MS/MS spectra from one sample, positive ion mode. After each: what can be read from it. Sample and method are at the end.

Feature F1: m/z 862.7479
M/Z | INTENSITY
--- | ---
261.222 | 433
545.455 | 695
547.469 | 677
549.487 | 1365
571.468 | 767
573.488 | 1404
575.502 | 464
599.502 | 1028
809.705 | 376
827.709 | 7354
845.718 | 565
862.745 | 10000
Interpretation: Likely formula C53H96O7 ([M+NH4]+, ion C53H100NO7+). (p = 0.92). tR 533 s.
Assigned peaks: m/z 261.222 C18H29O+ | m/z 545.455 C35H61O4+ | m/z 547.469 C35H63O4+ | m/z 549.487 C35H65O4+ | m/z 573.488 C37H65O4+ | m/z 575.502 C37H67O4+ | m/z 809.705 C53H93O5+ (loss of 2 H2O + NH3) | m/z 827.709 C53H95O6+ (loss of H2O + NH3) | m/z 862.745 C53H100NO7+ (precursor)

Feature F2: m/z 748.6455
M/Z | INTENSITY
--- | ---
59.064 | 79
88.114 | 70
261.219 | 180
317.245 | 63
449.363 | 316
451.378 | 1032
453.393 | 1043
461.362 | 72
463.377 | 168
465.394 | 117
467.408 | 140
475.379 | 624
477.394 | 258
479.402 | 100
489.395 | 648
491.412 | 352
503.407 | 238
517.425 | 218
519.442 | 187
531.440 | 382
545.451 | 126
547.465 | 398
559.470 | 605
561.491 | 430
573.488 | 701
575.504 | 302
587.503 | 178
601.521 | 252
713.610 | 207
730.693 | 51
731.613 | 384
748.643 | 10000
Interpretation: Lipid: TG 43:3 (C46H82O6, [M+NH4]+). Only the total of carbons and double bonds is known. tR 548 s.
Assigned peaks: m/z 449.363 C28H49O4+ | m/z 451.378 C28H51O4+ | m/z 453.393 C28H53O4+ | m/z 461.362 C29H49O4+ | m/z 463.377 C29H51O4+ | m/z 465.394 C29H53O4+ | m/z 467.408 C29H55O4+ | m/z 475.379 C30H51O4+ | m/z 477.394 C30H53O4+ | m/z 489.395 C31H53O4+ | m/z 491.412 C31H55O4+ | m/z 517.425 C33H57O4+ | m/z 519.442 C33H59O4+ | m/z 531.440 C34H59O4+ | m/z 559.470 C36H63O4+ | m/z 561.491 C36H65O4+ | m/z 573.488 C37H65O4+ | m/z 575.504 C37H67O4+ | m/z 587.503 C38H67O4+ | m/z 601.521 C39H69O4+ | m/z 713.610 C46H81O5+ (loss of H2O + NH3) | m/z 748.643 C46H86NO6+ (precursor)

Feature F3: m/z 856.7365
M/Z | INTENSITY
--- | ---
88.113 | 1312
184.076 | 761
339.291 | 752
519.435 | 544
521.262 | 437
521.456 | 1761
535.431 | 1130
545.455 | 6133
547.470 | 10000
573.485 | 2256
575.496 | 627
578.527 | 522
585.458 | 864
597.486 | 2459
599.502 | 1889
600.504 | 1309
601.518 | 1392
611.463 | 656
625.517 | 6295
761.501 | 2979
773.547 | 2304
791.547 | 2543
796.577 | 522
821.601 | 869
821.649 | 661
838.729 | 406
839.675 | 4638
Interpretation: Ion formula C54H98NO6+; adduct and structure open. (p = 0.91). tR 551 s.
Assigned peaks: m/z 184.076 C12H10NO+ | m/z 339.291 C21H39O3+ | m/z 521.456 C33H61O4+ | m/z 545.455 C35H61O4+ | m/z 547.470 C35H63O4+ | m/z 573.485 C37H65O4+ | m/z 597.486 C39H65O4+ | m/z 599.502 C39H67O4+ | m/z 601.518 C39H69O4+ | m/z 625.517 C41H69O4+ | m/z 838.729 C54H96NO5+ (loss of H2O)

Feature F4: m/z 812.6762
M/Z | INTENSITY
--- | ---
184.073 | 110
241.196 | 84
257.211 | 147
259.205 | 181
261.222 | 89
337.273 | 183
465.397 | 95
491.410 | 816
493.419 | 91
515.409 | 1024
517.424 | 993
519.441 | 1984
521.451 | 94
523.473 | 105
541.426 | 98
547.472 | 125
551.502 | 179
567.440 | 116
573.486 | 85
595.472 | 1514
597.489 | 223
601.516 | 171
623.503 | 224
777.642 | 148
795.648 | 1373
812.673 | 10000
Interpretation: Level 3: TG 48:6 | C51H86O6 | [M+NH4]+. tR 554 s.
Assigned peaks: m/z 241.196 C18H25+ | m/z 257.211 C15H29O3+ | m/z 259.205 C18H27O+ | m/z 261.222 C18H29O+ | m/z 337.273 C21H37O3+ | m/z 491.410 C31H55O4+ | m/z 515.409 C33H55O4+ | m/z 517.424 C33H57O4+ | m/z 519.441 C33H59O4+ | m/z 523.473 C33H63O4+ | m/z 541.426 C35H57O4+ | m/z 547.472 C35H63O4+ | m/z 551.502 C35H67O4+ | m/z 567.440 C37H59O4+ | m/z 573.486 C37H65O4+ | m/z 595.472 C39H63O4+ | m/z 597.489 C39H65O4+ | m/z 601.516 C39H69O4+ | m/z 623.503 C41H67O4+ | m/z 777.642 C51H85O5+ (loss of H2O + NH3) | m/z 795.648 C51H87O6+ (loss of NH3) | m/z 812.673 C51H90NO6+ (precursor)

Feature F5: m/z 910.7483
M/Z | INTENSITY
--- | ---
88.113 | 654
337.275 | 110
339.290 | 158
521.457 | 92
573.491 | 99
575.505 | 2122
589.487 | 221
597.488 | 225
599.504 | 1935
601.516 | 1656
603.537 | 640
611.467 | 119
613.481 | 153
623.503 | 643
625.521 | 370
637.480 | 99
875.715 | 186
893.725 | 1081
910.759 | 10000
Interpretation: Ion formula C57H100NO7+; adduct and structure open. Class: Glycerolipids. (p = 0.93). tR 577 s.
Assigned peaks: m/z 337.275 C21H37O3+ | m/z 339.290 C21H39O3+ | m/z 521.457 C33H61O4+ | m/z 575.505 C37H67O4+ | m/z 589.487 C40H63NO2+• | m/z 597.488 C39H65O4+ | m/z 599.504 C39H67O4+ | m/z 611.467 C39H63O5+ | m/z 613.481 C39H65O5+ | m/z 623.503 C41H67O4+ | m/z 625.521 C41H69O4+ | m/z 637.480 C41H65O5+ | m/z 875.715 C57H95O6+ (loss of H2O + NH3) | m/z 893.725 C57H97O7+ (loss of NH3) | m/z 910.759 C57H100NO7+ (precursor)

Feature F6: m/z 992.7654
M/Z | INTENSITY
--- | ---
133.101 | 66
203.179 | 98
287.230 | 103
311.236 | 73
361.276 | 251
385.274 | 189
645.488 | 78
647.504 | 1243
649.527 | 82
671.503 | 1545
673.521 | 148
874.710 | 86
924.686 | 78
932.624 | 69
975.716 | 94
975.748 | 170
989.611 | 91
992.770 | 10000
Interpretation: Level 3: TG 62:14 | C65H98O6 | [M+NH4]+. tR 587 s.
Assigned peaks: m/z 133.101 C10H13+ | m/z 203.179 C15H23+ | m/z 311.236 C22H31O+ | m/z 361.276 C23H37O3+ | m/z 385.274 C25H37O3+ | m/z 645.488 C43H65O4+ | m/z 647.504 C43H67O4+ | m/z 671.503 C45H67O4+ | m/z 673.521 C45H69O4+ | m/z 874.710 C60H92NO3+ | m/z 975.748 C65H99O6+ (loss of NH3) | m/z 992.770 C65H102NO6+ (precursor)

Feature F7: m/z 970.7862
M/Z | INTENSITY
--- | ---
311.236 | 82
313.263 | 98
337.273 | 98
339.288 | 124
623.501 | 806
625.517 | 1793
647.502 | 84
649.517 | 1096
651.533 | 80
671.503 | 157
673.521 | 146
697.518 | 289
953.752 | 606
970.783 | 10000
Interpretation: Ion formula C63H104NO6+; adduct and structure open. Class: Glycerolipids. (p = 0.99). tR 600 s.
Assigned peaks: m/z 311.236 C22H31O+ | m/z 337.273 C21H37O3+ | m/z 339.288 C21H39O3+ | m/z 623.501 C41H67O4+ | m/z 625.517 C41H69O4+ | m/z 647.502 C43H67O4+ | m/z 649.517 C43H69O4+ | m/z 651.533 C43H71O4+ | m/z 671.503 C45H67O4+ | m/z 673.521 C45H69O4+ | m/z 697.518 C47H69O4+ | m/z 970.783 C63H104NO6+ (precursor)

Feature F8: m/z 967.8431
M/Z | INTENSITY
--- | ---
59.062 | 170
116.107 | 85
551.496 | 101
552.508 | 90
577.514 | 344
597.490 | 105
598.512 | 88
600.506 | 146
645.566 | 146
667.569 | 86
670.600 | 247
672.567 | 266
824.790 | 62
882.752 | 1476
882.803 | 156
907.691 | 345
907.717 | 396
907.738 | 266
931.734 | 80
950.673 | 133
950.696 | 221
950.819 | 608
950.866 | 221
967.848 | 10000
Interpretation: Ion formula C61H111N2O6+; adduct and structure open. Another ion of the same compound would help confirm this. (p = 0.97). tR 630 s.
Assigned peaks: m/z 116.107 C6H14NO+ | m/z 551.496 C37H63N2O+ | m/z 577.514 C32H69N2O6+ | m/z 597.490 C39H65O4+ | m/z 667.569 C44H75O4+ | m/z 670.600 C40H80NO6+ | m/z 672.567 C43H76O5+• | m/z 882.752 C56H100NO6+ (loss of C5H11N) | m/z 950.819 C61H108NO6+ (loss of NH3) | m/z 967.848 C61H111N2O6+ (precursor)

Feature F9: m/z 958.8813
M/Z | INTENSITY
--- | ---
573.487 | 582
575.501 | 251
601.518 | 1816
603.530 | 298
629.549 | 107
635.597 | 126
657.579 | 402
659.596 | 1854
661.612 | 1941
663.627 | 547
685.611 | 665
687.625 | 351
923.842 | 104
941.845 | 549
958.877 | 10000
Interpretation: Ion formula C61H116NO6+; adduct and structure open. Class: Glycerolipids. (p = 1.00). tR 666 s.
Assigned peaks: m/z 573.487 C37H65O4+ | m/z 575.501 C37H67O4+ | m/z 601.518 C39H69O4+ | m/z 629.549 C41H73O4+ | m/z 635.597 C41H79O4+ | m/z 657.579 C43H77O4+ | m/z 659.596 C43H79O4+ | m/z 661.612 C43H81O4+ | m/z 663.627 C43H83O4+ | m/z 685.611 C45H81O4+ | m/z 687.625 C45H83O4+ | m/z 923.842 C61H111O5+ (loss of H2O + NH3) | m/z 958.877 C61H116NO6+ (precursor)

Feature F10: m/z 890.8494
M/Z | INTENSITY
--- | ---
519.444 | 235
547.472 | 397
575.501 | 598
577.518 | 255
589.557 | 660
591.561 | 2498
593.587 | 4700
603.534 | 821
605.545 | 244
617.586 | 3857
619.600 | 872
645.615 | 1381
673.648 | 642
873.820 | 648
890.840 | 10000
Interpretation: Precursor ion composition C57H112NO5+; no structure assigned. tR 673 s.
Assigned peaks: m/z 577.518 C37H69O4+ | m/z 589.557 C39H73O3+ | m/z 593.587 C39H77O3+ | m/z 617.586 C41H77O3+ | m/z 619.600 C41H79O3+ | m/z 645.615 C43H81O3+ | m/z 673.648 C45H85O3+

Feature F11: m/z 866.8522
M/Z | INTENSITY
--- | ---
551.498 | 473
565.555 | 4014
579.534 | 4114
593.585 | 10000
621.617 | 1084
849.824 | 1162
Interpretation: Ion formula probably C55H112NO5+. tR 683 s.
Assigned peaks: m/z 565.555 C37H73O3+ | m/z 593.585 C39H77O3+ | m/z 621.617 C41H81O3+ | m/z 849.824 C55H109O5+ (loss of NH3)

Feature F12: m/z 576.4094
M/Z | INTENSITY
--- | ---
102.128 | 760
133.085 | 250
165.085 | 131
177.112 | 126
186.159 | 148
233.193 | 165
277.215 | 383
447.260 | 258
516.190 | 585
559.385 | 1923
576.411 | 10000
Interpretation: Ion formula C30H58NO9+; adduct and structure open. (p = 0.96). tR 904 s.
Assigned peaks: m/z 177.112 C8H17O4+ | m/z 277.215 C18H29O2+ | m/z 447.260 C22H39O9+ | m/z 559.385 C30H55O9+ (loss of NH3) | m/z 576.411 C30H58NO9+ (precursor)

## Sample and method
Species: Homo sapiens
Study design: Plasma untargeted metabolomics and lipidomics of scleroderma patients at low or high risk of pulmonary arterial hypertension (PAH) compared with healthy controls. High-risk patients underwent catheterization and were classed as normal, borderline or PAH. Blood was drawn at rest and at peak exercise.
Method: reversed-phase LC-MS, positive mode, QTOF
Material: plasma
Clinical group: scleroderma, low risk of PAH
Treatment: rest
Project: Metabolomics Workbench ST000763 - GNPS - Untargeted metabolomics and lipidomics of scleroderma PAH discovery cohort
